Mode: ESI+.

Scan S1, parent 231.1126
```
> 158.0961 999 "C11H12N+ (C2H3NO2 lost)"
> 214.0858 432 "C13H12NO2+ (NH3 lost)"
> 231.1127 301 "C13H15N2O2+ (precursor)"
> 188.0691 244 "C11H10NO2+ (C2H5N lost)"
> 130.0638 184 "C9H8N+ indolylmethyl (quinolinium)"
> 143.0727 171 "C10H9N+•"
> 168.0805 154 "C12H10N+ (CH5NO2 lost)"
> 157.0875 95
> 159.0994 77
> 167.0740 62
> 146.0598 61 "C9H8NO+ (C4H7NO lost)"
> 144.0799 57 "C10H10N+ (C3H5NO2 lost)"
> 154.0662 49
> 156.0800 43 "C11H10N+ (C2H5NO2 lost)"
> 215.0855 34
> 102.0525 29
> 169.0862 26
> 185.1052 25
```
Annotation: [M+H]+, C13H14N2O2, CC1NC(C(=O)O)Cc2c1[nH]c1ccccc21, Tetrahydroharman-3-carboxylic acid [level 2]. RT = 1.6 min

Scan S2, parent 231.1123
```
> 158.0958 999 "C11H12N+ (C2H3NO2 lost)"
> 214.0855 382 "C13H12NO2+ (NH3 lost)"
> 231.1125 291 "C13H15N2O2+ (precursor)"
> 143.0719 190 "C10H9N+•"
> 188.0699 179 "C11H10NO2+ (C2H5N lost)"
> 168.0804 127 "C12H10N+ (CH5NO2 lost)"
> 159.1000 122
> 130.0639 116 "C9H8N+ indolylmethyl (quinolinium)"
> 157.0885 77
> 144.0769 70
> 156.0804 64 "C11H10N+ (C2H5NO2 lost)"
> 154.0649 61 "C11H8N+ (C2H7NO2 lost)"
> 215.0887 45
> 146.0594 30 "C9H8NO+ (C4H7NO lost)"
> 86.0966 27
> 169.0848 25
> 118.0642 24 "C8H8N+"
> 167.0715 24
```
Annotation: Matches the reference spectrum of Tetrahydroharman-3-carboxylic acid. Formula C13H14N2O2, ion [M+H]+, structure CC1NC(C(=O)O)Cc2c1[nH]c1ccccc21. Class: Alkaloids and derivatives > Harmala alkaloids. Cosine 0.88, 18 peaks. RT = 1.6 min

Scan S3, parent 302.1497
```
> 302.1495 999 "C16H20N3O3+ (precursor)"
> 86.0961 656 "C5H12N+"
> 157.1328 462
> 188.0706 300 "C11H10NO2+"
> 205.0971 284 "C11H13N2O2+ (C5H7NO lost)"
> 84.0811 170 "C5H10N+"
> 129.1039 145
> 116.0689 141
> 185.1260 138
> 118.0629 122
> 87.0987 104
> 197.1284 97 "C10H17N2O2+"
> 146.0588 85 "C9H8NO+"
> 208.0900 83
> 84.0452 80 "C4H6NO+"
> 143.1159 72
> 159.0921 72 "C10H11N2+"
> 256.1468 72
```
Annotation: Ion C16H20N3O3+, likely [M+H]+ of C16H19N3O3; structure open. Class: Carboxylic acids and derivatives. Estimated probability 0.91. RT = 1.6 min.
Candidates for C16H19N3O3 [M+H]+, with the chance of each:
  0.47 prolyltryptophan, O=C(O)C(Cc1c[nH]c2ccccc12)NC(=O)C1CCCN1
  0.06 trp-pro, NC(Cc1c[nH]c2ccccc12)C(=O)N1CCCC1C(=O)O
  0.47 not listed

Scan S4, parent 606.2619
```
> 475.1651 999 "C18H27N4O11+"
> 245.0772 822 "C9H13N2O6+"
> 231.0982 778 "C9H15N2O5+"
> 606.2610 775 "C24H40N5O13+ (precursor)"
> 203.1032 714 "C8H15N2O4+"
> 346.1227 632 "C13H20N3O8+"
> 376.1740 524 "C20H26NO6+"
> 243.1337 373 "C11H19N2O4+"
> 140.0703 351 "C7H10NO2+"
> 447.1734 316
> 217.0840 314
> 102.0540 281 "C4H8NO2+"
> 86.0962 206 "C5H12N+"
> 171.0742 198 "C5H9N5O2+•"
> 127.0874 178 "C6H11N2O+"
> 159.0759 177 "C6H11N2O3+"
> 227.0655 174 "C9H11N2O5+"
> 603.3068 173
```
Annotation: Ion C24H40N5O13+, likely [M+H]+ of C24H39N5O13; structure open. Estimated probability 0.93. RT = 1.6 min.
Candidates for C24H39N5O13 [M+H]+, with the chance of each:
  0.06 CCC(C)C(NC(=O)C(CCC(=O)O)NC(=O)C(CC(=O)O)NC(=O)C(CCC(=O)O)NC(=O)C(N)C(C)O)C(=O)O (in silico)
  0.04 CC(C)CC(NC(=O)C(CCC(=O)O)NC(=O)C(CC(=O)O)NC(=O)C(CCC(=O)O)NC(=O)C(N)C(C)O)C(=O)O (in silico)
  0.90 not listed

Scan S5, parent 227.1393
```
> 227.1393 999 "C11H19N2O3+ (precursor)"
> 86.0953 236 "C5H12N+"
> 86.0592 227 "C4H8NO+"
> 114.0537 169 "C5H8NO2+"
> 170.0702 101
> 199.1440 96 "C10H19N2O2+ (CO lost)"
> 153.1388 89 "C9H17N2+ (C2H2O3 lost)"
> 136.1081 88
> 110.0702 86
> 116.0686 75
> 120.0821 71
> 143.0765 48
> 184.2132 41
> 131.1088 38
> 225.1282 36
> 107.0501 35 "C7H7O+"
> 185.1355 32
> 157.0006 30
```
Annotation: The ion is C11H19N2O3+. Class: Carboxylic acids and derivatives. Estimated probability 0.98. RT = 1.6 min.
Candidates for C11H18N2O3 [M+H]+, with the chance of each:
  0.14 cyclo(L-Leu-L-4-Hyp), CC(C)CC1NC(=O)C2CC(O)CN2C1=O
  0.11 CCC(C)C1NC(=O)C2CC(O)CN2C1=O
  0.75 not listed

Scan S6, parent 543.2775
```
> 373.1703 999 "C15H25N4O7+"
> 374.1772 173 "C17H28NO8+"
> 226.1179 170 "C10H16N3O3+"
> 258.1091 119
> 115.0855 92 "C5H11N2O+"
> 143.1167 86 "C7H15N2O+"
> 86.0965 83 "C5H12N+"
> 244.1293 81 "C10H18N3O4+"
> 356.1421 74
> 259.0903 67
> 171.0766 66 "C7H11N2O3+"
> 198.1238 63 "C9H16N3O2+"
> 129.0996 60
> 276.1176 59 "C10H18N3O6+"
> 84.0807 56 "C5H10N+"
> 127.0865 54 "C6H11N2O+"
> 147.0782 50
> 143.0802 47 "C6H11N2O2+"
```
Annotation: Ion C23H39N6O9+, likely [M+H]+ of C23H38N6O9; structure open. Estimated probability 0.95. RT = 1.7 min.
Candidates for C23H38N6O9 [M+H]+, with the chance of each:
  0.12 CCC(C)C(NC(=O)CN)C(=O)N1CCCC1C(=O)NC(CCC(N)=O)C(=O)NC(CCC(=O)O)C(=O)O (in silico)
  0.09 CC(C)CC(NC(=O)CN)C(=O)N1CCCC1C(=O)NC(CCC(N)=O)C(=O)NC(CCC(=O)O)C(=O)O (in silico)
  0.79 not listed

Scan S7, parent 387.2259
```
> 229.1546 999 "C11H21N2O3+"
> 120.0803 185
> 387.2250 179 "C17H31N4O6+ (precursor)"
> 86.0957 157 "C5H12N+"
> 286.1726 125
> 159.0763 99 "C6H11N2O3+"
> 84.0793 95
> 230.1542 79 "C15H20NO+"
> 183.1490 76 "C10H19N2O+"
> 127.0860 70 "C6H11N2O+"
> 155.0836 69
> 128.0698 57 "C6H10NO2+"
> 129.1042 56
> 136.0762 56 "C8H10NO+"
> 84.0440 54 "C4H6NO+"
> 131.0826 52
> 256.1277 50 "C11H18N3O4+"
> 110.0755 48
```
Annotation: Ion C17H31N4O6+, likely [M+H]+ of C17H30N4O6; structure open. Estimated probability 0.94. RT = 1.7 min.
Candidates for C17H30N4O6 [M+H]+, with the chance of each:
  0.07 CCC(C)C(NC(=O)C1CCCN1C(=O)CNC(=O)C(N)C(C)O)C(=O)O (in silico)
  0.06 CC(C)CC(NC(=O)C1CCCN1C(=O)CNC(=O)C(N)C(C)O)C(=O)O (in silico)
  0.87 not listed

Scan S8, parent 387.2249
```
> 229.1538 999 "C11H21N2O3+"
> 286.1750 247 "C13H24N3O4+"
> 86.0955 143 "C5H12N+"
> 387.2213 138 "C17H31N4O6+ (precursor)"
> 131.0787 104
> 230.1584 96
> 145.0988 93
> 256.1309 71
> 127.0847 71
> 84.0809 70 "C5H10N+"
> 159.0751 66 "C6H11N2O3+"
> 120.0794 63
> 115.0860 59 "C5H11N2O+"
> 341.2217 58
> 272.1629 56
> 129.0983 54
> 110.0728 44
> 136.0755 43 "C8H10NO+"
```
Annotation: Ion C17H31N4O6+, likely [M+H]+ of C17H30N4O6; structure open. Class: Polypeptides. Estimated probability 0.95. RT = 1.7 min.
Candidates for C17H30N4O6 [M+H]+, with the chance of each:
  0.07 CCC(C)C(NC(=O)C1CCCN1C(=O)CNC(=O)C(N)C(C)O)C(=O)O (in silico)
  0.06 CC(C)CC(NC(=O)C1CCCN1C(=O)CNC(=O)C(N)C(C)O)C(=O)O (in silico)
  0.87 not listed

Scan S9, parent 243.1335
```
> 86.0954 999 "C5H12N+"
> 197.1276 797 "C10H17N2O2+ (CH2O2 lost)"
> 84.0440 325 "C4H6NO+"
> 225.1224 295 "C11H17N2O3+ (H2O lost)"
> 129.0667 204 "C5H9N2O2+"
> 129.1028 183
> 198.1285 169
> 130.0642 137 "C9H8N+"
> 170.1268 89
> 98.0573 83
> 132.1019 75 "C6H14NO2+"
> 112.0827 67
> 226.1254 67
> 87.0990 64
> 84.0805 62 "C5H10N+"
> 183.2154 62
> 118.9396 60
> 124.0389 60 "C6H6NO2+"
```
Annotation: Ion C11H19N2O4+, likely [M+H]+ of C11H18N2O4; structure open. Class: Carboxylic acids and derivatives. Estimated probability 0.79. RT = 1.7 min.
Candidates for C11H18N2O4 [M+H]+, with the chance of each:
  0.07 3-(5-butan-2-yl-3,6-dioxopiperazin-2-yl)propanoic acid, CCC(C)C1NC(=O)C(CCC(=O)O)NC1=O
  0.06 PyroglutamylIsoleucine, CCC(C)C(NC(=O)C1CCC(=O)N1)C(=O)O
  0.05 Pyroglutamylleucine, CC(C)CC(NC(=O)C1CCC(=O)N1)C(=O)O
  0.82 not listed

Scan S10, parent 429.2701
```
> 203.1022 999 "C8H15N2O4+"
> 86.0956 238 "C5H12N+"
> 367.1853 177
> 363.1996 176 "C18H27N4O4+ (C2H10O2 lost)"
> 199.1800 148 "C11H23N2O+"
> 171.0755 142 "C7H11N2O3+"
> 363.7044 120
> 143.0824 119
> 120.0797 86
> 173.0897 84
> 86.0587 82
> 204.1049 77
> 367.6839 73
> 416.2209 50
> 227.1739 41 "C12H23N2O2+"
> 87.0989 38
> 368.1966 38
> 129.0663 36
```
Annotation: Ion C20H37N4O6+, likely [M+H]+ of C20H36N4O6; structure open. Estimated probability 0.95. RT = 1.8 min

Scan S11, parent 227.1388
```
> 227.1388 999 "C11H19N2O3+ (precursor)"
> 86.0591 101 "C4H8NO+"
> 86.0960 92 "C5H12N+"
> 114.0538 43 "C5H8NO2+"
> 199.1443 41 "C10H19N2O2+ (CO lost)"
> 136.1118 27 "C9H14N+ (C2H5NO3 lost)"
> 114.0906 25 "C6H12NO+"
> 181.0957 19
> 170.0681 13 "C7H10N2O3+•"
> 153.1403 9
> 181.1343 8 "C10H17N2O+ (CH2O2 lost)"
> 210.1133 8 "C11H16NO3+ (NH3 lost)"
> 125.0709 8
> 87.0997 7
> 182.1207 6
> 154.1225 6 "C9H16NO+ (C2H3NO2 lost)"
> 80.0490 5 "C5H6N+"
> 143.0822 5 "C6H11N2O2+ (C5H8O lost)"
```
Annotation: cyclo(L-Leu-L-4-Hyp), C11H18N2O3, [M+H]+, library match (level 2). SMILES CC(C)CC1NC(=O)C2CC(O)CN2C1=O No standard was run, so an isomer is possible. Belongs to Carboxylic acids and derivatives. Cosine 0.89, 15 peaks. RT = 1.8 min

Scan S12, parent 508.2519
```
> 508.2516 999 "C22H34N7O7+ (precursor)"
> 110.0708 476 "C5H8N3+"
> 227.1138 195 "C9H15N4O3+"
> 419.2036 130 "C19H27N6O5+ (C3H7NO2 lost)"
> 86.0959 110 "C5H12N+"
> 391.2072 65 "C18H27N6O4+"
> 279.1373 50
> 490.2400 30 "C22H32N7O6+ (H2O lost)"
> 437.2099 30 "C19H29N6O6+ (C3H5NO lost)"
> 129.1009 29
> 138.0657 27 "C6H8N3O+"
> 420.2038 27
> 392.2122 26
> 93.0450 25 "C5H5N2+"
> 156.0766 23 "C6H10N3O2+"
> 83.0599 20 "C4H7N2+"
> 86.0601 16
> 155.0814 16
```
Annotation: Ion C22H34N7O7+, likely [M+H]+ of C22H33N7O7; structure open. Class: Polypeptides. Estimated probability 0.92. RT = 1.8 min.
Candidates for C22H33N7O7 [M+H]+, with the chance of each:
  0.21 CCC(C)C(NC(=O)CNC(=O)C1CCC(=O)N1)C(=O)NC(Cc1cnc[nH]1)C(=O)NC(C)C(=O)O (in silico)
  0.79 not listed

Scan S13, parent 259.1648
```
> 259.1648 999 "C12H23N2O4+ (precursor)"
> 84.0806 920 "C5H10N+"
> 129.1010 630
> 86.0958 371 "C5H12N+"
> 130.0862 364 "C6H12NO2+"
> 85.0660 165
> 147.1122 163 "C6H15N2O2+"
> 170.0607 148
> 214.1265 143
> 86.0618 140
> 82.0651 115 "C5H8N+"
> 120.0790 115
> 169.1098 115
> 128.0703 108 "C6H10NO2+"
> 196.1328 104 "C11H18NO2+ (CH5NO2 lost)"
> 163.1057 101
> 182.0844 99
> 145.0981 98
```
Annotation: Ion C12H23N2O4+, likely [M+H]+ of C12H22N2O4; structure open. Estimated probability 0.92. RT = 1.8 min.
Candidates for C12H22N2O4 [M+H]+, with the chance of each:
  0.13 CC(=O)CCCC(=O)NC(CCCCN)C(=O)O (in silico)
  0.07 2-amino-6-(5-oxohexanoylamino)hexanoic acid, CC(=O)CCCC(=O)NCCCCC(N)C(=O)O
  0.80 not listed

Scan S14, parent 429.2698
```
> 203.1023 999 "C8H15N2O4+"
> 363.1996 236 "C18H27N4O4+ (C2H10O2 lost)"
> 367.1823 167
> 86.0965 132 "C5H12N+"
> 363.7039 124
> 86.0602 116 "C4H8NO+"
> 171.0777 111 "C10H9N3+•"
> 199.1817 107
> 143.0806 104 "C6H11N2O2+"
> 204.1053 85
> 227.1750 85 "C12H23N2O2+"
> 129.1005 67
> 120.0800 53
> 416.2266 46
> 129.0635 39
> 173.0933 39
> 367.6878 39
> 284.1600 38
```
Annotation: Ion C20H37N4O6+, likely [M+H]+ of C20H36N4O6; structure open. Estimated probability 0.95. RT = 1.8 min

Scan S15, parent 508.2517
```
> 508.2513 999 "C22H34N7O7+ (precursor)"
> 110.0707 489 "C5H8N3+"
> 227.1135 163
> 419.2036 144 "C19H27N6O5+ (C3H7NO2 lost)"
> 391.2097 99 "C18H27N6O4+"
> 86.0963 91 "C5H12N+"
> 420.2091 33
> 437.2122 29 "C19H29N6O6+ (C3H5NO lost)"
> 310.1779 27
> 490.2412 23 "C22H32N7O6+ (H2O lost)"
> 392.2104 23
> 111.0751 21
> 209.1029 20
> 83.0609 18
> 228.1166 17
> 143.1166 14
> 120.0793 14
> 86.0591 14
```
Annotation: Ion C22H34N7O7+, likely [M+H]+ of C22H33N7O7; structure open. Estimated probability 0.92. RT = 1.8 min.
Candidates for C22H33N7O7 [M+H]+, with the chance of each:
  0.21 CCC(C)C(NC(=O)CNC(=O)C1CCC(=O)N1)C(=O)NC(Cc1cnc[nH]1)C(=O)NC(C)C(=O)O (in silico)
  0.79 not listed

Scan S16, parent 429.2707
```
> 203.1022 999 "C8H15N2O4+"
> 363.2019 312 "C18H27N4O4+ (C2H10O2 lost)"
> 86.0955 297 "C5H12N+"
> 367.1834 239
> 171.0750 175 "C7H11N2O3+"
> 199.1808 146 "C11H23N2O+"
> 363.7043 143
> 86.0592 124 "C4H8NO+"
> 367.6848 103
> 143.0806 93 "C6H11N2O2+"
> 204.1048 85
> 129.0655 82 "C5H9N2O2+"
> 129.1004 78
> 101.0703 73 "C4H9N2O+"
> 120.0789 61
> 284.1628 54 "C18H22NO2+"
> 84.0800 53 "C5H10N+"
> 416.2262 51
```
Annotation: Ion C20H37N4O6+, likely [M+H]+ of C20H36N4O6; structure open. Estimated probability 0.95. RT = 1.8 min

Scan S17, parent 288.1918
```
> 86.0957 999 "C5H12N+"
> 129.1012 868
> 143.1172 298 "C7H15N2O+"
> 175.1066 170 "C7H15N2O3+"
> 157.0971 163 "C7H13N2O2+"
> 132.1008 139 "C6H14NO2+"
> 171.1135 121 "C8H15N2O2+"
> 273.1272 106
> 118.0855 103 "C5H12NO2+"
> 120.0796 101
> 158.0992 91
> 116.0693 63 "C5H10NO2+"
> 249.1256 63
> 130.1051 57
> 264.1222 57
> 173.1306 51
> 84.0810 49 "C5H10N+"
> 84.0433 41 "C4H6NO+"
```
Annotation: Ion C13H26N3O4+, likely [M+H]+ of C13H25N3O4; structure open. Estimated probability 0.96. RT = 1.8 min.
Candidates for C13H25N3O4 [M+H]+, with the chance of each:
  0.10 Gly-Val-Leu, CC(C)CC(NC(=O)C(NC(=O)CN)C(C)C)C(=O)O
  0.08 Gly-Leu-Val, CC(C)CC(NC(=O)CN)C(=O)NC(C(=O)O)C(C)C
  0.07 Leu-Gly-Val, CC(C)CC(N)C(=O)NCC(=O)NC(C(=O)O)C(C)C
  0.06 Gly-Ile-Val, CCC(C)C(NC(=O)CN)C(=O)NC(C(=O)O)C(C)C
  0.05 Gly-Val-Ile, CCC(C)C(NC(=O)C(NC(=O)CN)C(C)C)C(=O)O
  0.64 not listed

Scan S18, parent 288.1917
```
> 86.0960 999 "C5H12N+"
> 129.1014 703
> 171.1127 244 "C8H15N2O2+"
> 157.0965 225 "C7H13N2O2+"
> 175.1067 202 "C7H15N2O3+"
> 143.1165 174 "C7H15N2O+"
> 118.0872 127 "C5H12NO2+"
> 132.1004 117 "C6H14NO2+"
> 87.0997 51
> 264.1209 47
> 288.1876 45 "C13H26N3O4+ (precursor)"
> 273.1301 45
> 116.0688 43
> 120.0793 39
> 231.1689 38
> 130.1032 33
> 176.1078 25
> 249.1235 24
```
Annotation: Ion C13H26N3O4+, likely [M+H]+ of C13H25N3O4; structure open. Estimated probability 0.98. RT = 1.8 min.
Candidates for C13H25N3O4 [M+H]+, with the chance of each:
  0.10 Gly-Val-Leu, CC(C)CC(NC(=O)C(NC(=O)CN)C(C)C)C(=O)O
  0.08 Gly-Leu-Val, CC(C)CC(NC(=O)CN)C(=O)NC(C(=O)O)C(C)C
  0.07 Leu-Gly-Val, CC(C)CC(N)C(=O)NCC(=O)NC(C(=O)O)C(C)C
  0.06 Gly-Ile-Val, CCC(C)C(NC(=O)CN)C(=O)NC(C(=O)O)C(C)C
  0.05 Gly-Val-Ile, CCC(C)C(NC(=O)C(NC(=O)CN)C(C)C)C(=O)O
  0.64 not listed

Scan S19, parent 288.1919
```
> 86.0959 999 "C5H12N+"
> 129.1017 340
> 171.1127 242 "C8H15N2O2+"
> 175.1067 229 "C7H15N2O3+"
> 157.0977 124 "C7H13N2O2+"
> 118.0852 90 "C5H12NO2+"
> 132.1011 71 "C6H14NO2+"
> 143.1172 65 "C7H15N2O+"
> 288.1932 61 "C13H26N3O4+ (precursor)"
> 87.0987 41
```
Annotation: Ion C13H26N3O4+, likely [M+H]+ of C13H25N3O4; structure open. Estimated probability 1.00. RT = 1.8 min.
Candidates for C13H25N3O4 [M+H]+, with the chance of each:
  0.10 Gly-Val-Leu, CC(C)CC(NC(=O)C(NC(=O)CN)C(C)C)C(=O)O
  0.08 Gly-Leu-Val, CC(C)CC(NC(=O)CN)C(=O)NC(C(=O)O)C(C)C
  0.07 Leu-Gly-Val, CC(C)CC(N)C(=O)NCC(=O)NC(C(=O)O)C(C)C
  0.06 Gly-Ile-Val, CCC(C)C(NC(=O)CN)C(=O)NC(C(=O)O)C(C)C
  0.05 Gly-Val-Ile, CCC(C)C(NC(=O)C(NC(=O)CN)C(C)C)C(=O)O
  0.64 not listed

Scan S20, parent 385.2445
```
> 286.1754 999 "C13H24N3O4+ (C5H9NO lost)"
> 385.2451 588 "C18H33N4O5+ (precursor)"
> 197.1279 440 "C10H17N2O2+"
> 110.0708 276 "C5H8N3+"
> 363.1769 245
> 183.1490 215 "C10H19N2O+"
> 86.0964 213 "C5H12N+"
> 169.1347 179
> 266.1256 159 "C13H18N2O4+•"
> 211.1441 157 "C11H19N2O2+"
> 315.1538 152
> 217.1183 127 "C9H17N2O4+"
> 287.1803 124
> 363.6782 113
> 189.1218 98 "C8H17N2O3+"
> 259.1344 81
> 310.2127 81 "C16H28N3O3+ (C2H5NO2 lost)"
> 84.0436 79 "C4H6NO+"
```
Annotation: Ion C18H33N4O5+, likely [M+H]+ of C18H32N4O5; structure open. Class: Polypeptides. Estimated probability 0.97. RT = 1.9 min.
Candidates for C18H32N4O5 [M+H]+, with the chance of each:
  0.15 CC(C)CC(NC(=O)C1CCCN1C(=O)C(N)C(C)C)C(=O)NCC(=O)O (in silico)
  0.04 CCC(C)C(NC(=O)C1CCCN1C(=O)C(N)C(C)C)C(=O)NCC(=O)O (in silico)
  0.81 not listed

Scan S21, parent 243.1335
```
> 197.1266 999 "C10H17N2O2+ (CH2O2 lost)"
> 86.0958 604 "C5H12N+"
> 225.1227 560 "C11H17N2O3+ (H2O lost)"
> 84.0438 143 "C4H6NO+"
> 198.1347 76
> 243.1303 70 "C11H19N2O4+ (precursor)"
> 141.0678 62
> 113.0712 52 "C5H9N2O+"
> 110.0714 50
> 226.1273 49
> 120.0802 41
> 228.1832 40
> 98.0989 38
> 112.0878 38
> 130.0709 37
> 169.1338 35
> 214.1285 33
> 229.1585 30
```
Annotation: Ion C11H19N2O4+, likely [M+H]+ of C11H18N2O4; structure open. Class: Carboxylic acids and derivatives. Estimated probability 0.80. RT = 1.9 min.
Candidates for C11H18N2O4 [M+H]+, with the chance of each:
  0.07 3-(5-butan-2-yl-3,6-dioxopiperazin-2-yl)propanoic acid, CCC(C)C1NC(=O)C(CCC(=O)O)NC1=O
  0.06 PyroglutamylIsoleucine, CCC(C)C(NC(=O)C1CCC(=O)N1)C(=O)O
  0.05 Pyroglutamylleucine, CC(C)CC(NC(=O)C1CCC(=O)N1)C(=O)O
  0.82 not listed

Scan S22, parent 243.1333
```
> 86.0956 999 "C5H12N+"
> 225.1240 890 "C11H17N2O3+ (H2O lost)"
> 197.1264 740 "C10H17N2O2+ (CH2O2 lost)"
> 84.0435 709 "C4H6NO+"
> 120.0800 655
> 243.1328 288 "C11H19N2O4+ (precursor)"
> 84.0809 184 "C5H10N+"
> 198.1313 163
> 129.0680 149
> 121.0854 133
> 181.0978 128 "C9H13N2O2+ (C2H6O2 lost)"
> 226.0797 120
> 226.1260 120
> 228.1819 120
> 152.1043 115
> 169.1308 107
> 217.1410 107
> 87.0908 93 "C4H11N2+"
```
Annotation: Ion C11H19N2O4+, likely [M+H]+ of C11H18N2O4; structure open. Class: Carboxylic acids and derivatives. Estimated probability 0.92. RT = 2.0 min.
Candidates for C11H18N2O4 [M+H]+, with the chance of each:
  0.38 CC(C)CC1NC(=O)C(CCC(=O)O)NC1=O
  0.06 Pyroglutamylleucine, CC(C)CC(NC(=O)C1CCC(=O)N1)C(=O)O
  0.06 3-(5-butan-2-yl-3,6-dioxopiperazin-2-yl)propanoic acid, CCC(C)C1NC(=O)C(CCC(=O)O)NC1=O
  0.50 not listed

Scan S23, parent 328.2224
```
> 229.1539 999 "C11H21N2O3+ (C5H9NO lost)"
> 328.2221 212 "C16H30N3O4+ (precursor)"
> 86.0951 152 "C5H12N+"
> 197.1291 133 "C10H17N2O2+"
> 169.1349 111
> 215.1387 100 "C10H19N2O3+"
> 230.1579 98
> 129.1021 91
> 84.0803 53 "C5H10N+"
> 120.0796 50
> 110.0729 49
> 136.0747 35
> 185.1664 30
> 126.0544 29
> 175.0905 22
> 104.0516 21
```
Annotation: Ion C16H30N3O4+, likely [M+H]+ of C16H29N3O4; structure open. Class: Carboxylic acids and derivatives. Estimated probability 0.95. RT = 2.2 min.
Candidates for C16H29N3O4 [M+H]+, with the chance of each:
  0.50 Diprotin B, CC(C)CC(NC(=O)C1CCCN1C(=O)C(N)C(C)C)C(=O)O
  0.31 CCC(C)C(NC(=O)C1CCCN1C(=O)C(N)C(C)C)C(=O)O
  0.19 not listed

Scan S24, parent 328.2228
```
> 229.1542 999 "C11H21N2O3+ (C5H9NO lost)"
> 328.2231 206 "C16H30N3O4+ (precursor)"
> 197.1287 136 "C10H17N2O2+"
> 136.0755 105 "C8H10NO+"
> 230.1579 101
> 169.1333 100 "C9H17N2O+"
> 86.0954 59 "C5H12N+"
> 84.0809 29
> 185.1662 21
> 120.0795 20
```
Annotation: Ion C16H30N3O4+, likely [M+H]+ of C16H29N3O4; structure open. Class: Carboxylic acids and derivatives. Estimated probability 1.00. RT = 2.2 min.
Candidates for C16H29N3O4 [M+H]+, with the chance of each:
  0.44 Diprotin B, CC(C)CC(NC(=O)C1CCCN1C(=O)C(N)C(C)C)C(=O)O
  0.30 CCC(C)C(NC(=O)C1CCCN1C(=O)C(N)C(C)C)C(=O)O
  0.26 not listed

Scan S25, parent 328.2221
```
> 229.1541 999 "C11H21N2O3+ (C5H9NO lost)"
> 328.2225 232 "C16H30N3O4+ (precursor)"
> 197.1268 155 "C10H17N2O2+"
> 169.1324 135 "C9H17N2O+"
> 136.0753 135 "C8H10NO+"
> 230.1579 96
> 86.0956 55 "C5H12N+"
> 183.1490 37
> 129.1019 30
> 231.1655 28
> 91.0534 24
> 132.1015 21
> 211.1443 20
```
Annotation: Ion C16H30N3O4+, likely [M+H]+ of C16H29N3O4; structure open. Class: Carboxylic acids and derivatives. Estimated probability 1.00. RT = 2.2 min.
Candidates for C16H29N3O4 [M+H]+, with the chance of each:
  0.44 Diprotin B, CC(C)CC(NC(=O)C1CCCN1C(=O)C(N)C(C)C)C(=O)O
  0.30 CCC(C)C(NC(=O)C1CCCN1C(=O)C(N)C(C)C)C(=O)O
  0.26 not listed

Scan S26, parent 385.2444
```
> 215.1388 999 "C10H19N2O3+"
> 272.1605 351 "C12H22N3O4+"
> 127.0859 145 "C6H11N2O+"
> 155.0811 126 "C7H11N2O2+"
> 216.1423 99
> 385.2442 91 "C18H33N4O5+ (precursor)"
> 86.0958 83 "C5H12N+"
> 169.1340 41 "C9H17N2O+"
> 273.1632 36
> 268.1650 35
> 171.1118 27
> 339.2403 22
> 143.1174 20
```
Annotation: Ion C18H33N4O5+, likely [M+H]+ of C18H32N4O5; structure open. Class: Polypeptides. Estimated probability 1.00. RT = 2.3 min.
Candidates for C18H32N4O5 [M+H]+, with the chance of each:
  0.11 CCC(C)C(N)C(=O)NCC(=O)N1CCCC1C(=O)NC(C(=O)O)C(C)C (in silico)
  0.11 CC(C)CC(N)C(=O)NCC(=O)N1CCCC1C(=O)NC(C(=O)O)C(C)C (in silico)
  0.78 not listed

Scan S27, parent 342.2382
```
> 229.1532 999 "C11H21N2O3+"
> 183.1480 997 "C10H19N2O+"
> 211.1432 542 "C11H19N2O2+"
> 342.2381 410 "C17H32N3O4+ (precursor)"
> 86.0954 290 "C5H12N+"
> 245.1825 123
> 184.1517 99
> 212.1474 66
> 230.1579 41
> 185.1622 38
> 246.1883 32
> 129.1007 28
> 227.1771 26
> 116.0717 25
```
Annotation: C17H31N3O4, [M+H]+: diprotin A or an isomer (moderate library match). CCC(C)C(N)C(=O)N1CCCC1C(=O)NC(C(=O)O)C(C)CC. Class: Organic acids and derivatives > Carboxylic acids and derivatives. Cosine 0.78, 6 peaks. RT = 2.4 min

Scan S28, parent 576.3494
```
> 576.3491 999 "C28H46N7O6+ (precursor)"
> 326.2058 707
> 251.1494 659
> 110.0705 464 "C5H8N3+"
> 223.1548 450
> 211.1434 338 "C11H19N2O2+"
> 178.1328 313 "C10H16N3+"
> 461.2860 274
> 183.1485 268 "C10H19N2O+"
> 327.2097 133
> 116.0702 128 "C5H10NO2+"
> 252.1519 105
> 229.1544 71 "C11H21N2O3+"
> 462.2887 65
> 439.2924 59
> 86.0950 53 "C5H12N+"
> 138.0659 53 "C6H8N3O+"
> 179.1359 50
```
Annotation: Ion C28H46N7O6+, likely [M+H]+ of C28H45N7O6; structure open. Class: Polypeptides. Estimated probability 0.99. RT = 2.5 min.
Candidates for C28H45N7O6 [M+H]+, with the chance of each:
  0.13 CC(C)CC(NC(=O)C1CCCN1C(=O)C(CC(C)C)NC(=O)C(N)Cc1cnc[nH]1)C(=O)N1CCCC1C(=O)O
  0.04 CCC(C)C(NC(=O)C1CCCN1C(=O)C(NC(=O)C(N)Cc1cnc[nH]1)C(C)CC)C(=O)N1CCCC1C(=O)O (in silico)
  0.03 CCC(C)C(NC(=O)C(N)Cc1cnc[nH]1)C(=O)N1CCCC1C(=O)NC(CC(C)C)C(=O)N1CCCC1C(=O)O (in silico)
  0.80 not listed

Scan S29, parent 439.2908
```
> 211.1433 999 "C11H19N2O2+"
> 439.2909 660 "C22H39N4O5+ (precursor)"
> 324.2274 566 "C17H30N3O3+"
> 183.1483 486 "C10H19N2O+"
> 86.0956 442 "C5H12N+"
> 326.2066 394 "C16H28N3O4+"
> 229.1537 293 "C11H21N2O3+"
> 116.0700 228 "C5H10NO2+"
> 212.1501 96
> 327.2099 95
> 325.2294 92
> 215.1402 62
> 213.1582 59 "C11H21N2O2+"
> 184.1494 55
> 98.0599 45 "C5H8NO+"
> 140.1437 35
> 296.2332 33
> 197.1616 28
```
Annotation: Ion C22H39N4O5+, likely [M+H]+ of C22H38N4O5; structure open. Class: Polypeptides. Estimated probability 0.97. RT = 2.6 min.
Candidates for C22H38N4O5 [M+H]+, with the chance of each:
  0.07 CC(C)CC(N)C(=O)N1CCCC1C(=O)NC(CC(C)C)C(=O)N1CCCC1C(=O)O (in silico)
  0.04 CCC(C)C(N)C(=O)N1CCCC1C(=O)NC(CC(C)C)C(=O)N1CCCC1C(=O)O (in silico)
  0.03 CCC(C)C(NC(=O)C1CCCN1C(=O)C(N)CC(C)C)C(=O)N1CCCC1C(=O)O (in silico)
  0.86 not listed

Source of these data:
Study organism: Homo sapiens
MS platform: maXis
Study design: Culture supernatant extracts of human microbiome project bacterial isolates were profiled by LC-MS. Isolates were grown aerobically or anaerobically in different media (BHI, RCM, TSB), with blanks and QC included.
Sample: setting: aerobic; medium: reinforced clostridial medium; method: C18 reverse phase, positive ESI, maXis Impact HD; extract: SPE, 100% methanol elution; material: culture supernatant; strain: Streptococcus sanguinis VMC66
Study: HMP cultures full set
MassIVE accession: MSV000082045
